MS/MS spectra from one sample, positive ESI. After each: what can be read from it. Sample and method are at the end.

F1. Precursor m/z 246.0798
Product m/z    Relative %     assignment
84.0814        5              C5H10N+ loss of C5H6O4S
91.0544        6              C7H7+ loss of C3H9NO4S
93.0703        10             C7H9+ loss of C3H7NO4S
103.0554       11             C8H7+ loss of C2H9NO4S
121.0655       100            C8H9O+ loss of C2H7NO3S
122.0688       12
129.1029       4
166.1237       13             C10H16NO+ loss of SO3
-> C10H16NO4S+; most likely C10H15NO4S as [M+H]+. No structure assigned. Likely class: Organic sulfuric acids and derivatives. RT 1.0 min.
Possible structures for C10H15NO4S [M+H]+ (probability): CN(C)CCc1ccc(OS(=O)(=O)O)cc1 (in silico) 0.22; other 0.78

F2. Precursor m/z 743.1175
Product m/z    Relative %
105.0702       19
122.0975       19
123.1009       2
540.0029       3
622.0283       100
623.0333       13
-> Unassigned. RT 1.6 min.

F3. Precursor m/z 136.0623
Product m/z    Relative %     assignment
82.0405        14             C3H4N3+ loss of C2H2N2
91.0553        4
92.0245        12             C4H2N3+ loss of CH4N2
94.0407        20             C4H4N3+ loss of CH2N2
110.0352       64
111.0396       3
119.0354       100            C5H3N4+ loss of NH3
120.0204       8
120.0385       5
121.0642       2
136.0644       3
-> Ion formula C5H6N5+; adduct and structure open. Likely class: Imidazopyrimidines. RT 0.7 min.

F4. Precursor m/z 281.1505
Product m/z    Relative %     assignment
84.0441        7              C4H6NO+ loss of C10H15NO3
84.0791        9
91.0557        17
113.1057       17
119.0514       17
120.0764       7
129.1029       10             C6H13N2O+ loss of C8H8O3
136.0763       100            C8H10NO+ loss of C6H11NO3
137.0791       16
141.1013       17
147.0453       13             C9H7O2+ loss of C5H14N2O2
165.0550       13             C9H9O3+ loss of C5H12N2O
169.1349       17             C9H17N2O+ loss of C5H4O3
215.1383       30
-> C14H21N2O4+; most likely C14H20N2O4 as [M+H]+. No structure assigned. Likely class: Carboxylic acids and derivatives. RT 1.7 min.
Possible structures for C14H20N2O4 [M+H]+ (probability): 2-(5-aminopentanoylamino)-3-(4-hydroxyphenyl)propanoic acid, NCCCCC(=O)NC(Cc1ccc(O)cc1)C(=O)O 0.14; 2-(3-aminopentanoylamino)-3-(4-hydroxyphenyl)propanoic acid, CCC(N)CC(=O)NC(Cc1ccc(O)cc1)C(=O)O 0.03; 2-(4-aminopentanoylamino)-3-(4-hydroxyphenyl)propanoic acid, CC(N)CCC(=O)NC(Cc1ccc(O)cc1)C(=O)O 0.03; CC(C)(N)CC(=O)NC(Cc1ccc(O)cc1)C(=O)O 0.03; other 0.77

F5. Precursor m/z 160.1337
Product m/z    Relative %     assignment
83.0494        31             C5H7O+ loss of C3H11NO
84.0804        20             C5H10N+ loss of C3H8O2
88.0393        18             C3H6NO2+ loss of C5H12
88.0756        100            C4H10NO+ loss of C4H8O
100.0753       51             C5H10NO+ loss of C3H8O
101.0598       30             C5H9O2+ loss of C3H9N
102.0557       38             C4H8NO2+ loss of C4H10
103.0633       20
114.0916       49             C6H12NO+ loss of C2H6O
118.0884       17
158.1177       19
160.1342       36             precursor
-> Ion formula C8H18NO2+; adduct and structure open. RT 0.5 min.

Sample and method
Organism: Kyphosus
Mass spectrometer: maXis
Extract: 50% MeOH/H2O
Method: polar C18, ESI positive, DDA, maXis HD
Gut section: stomach
Material: gut digesta
Data set: Fishgut Samples from Kona June 2019
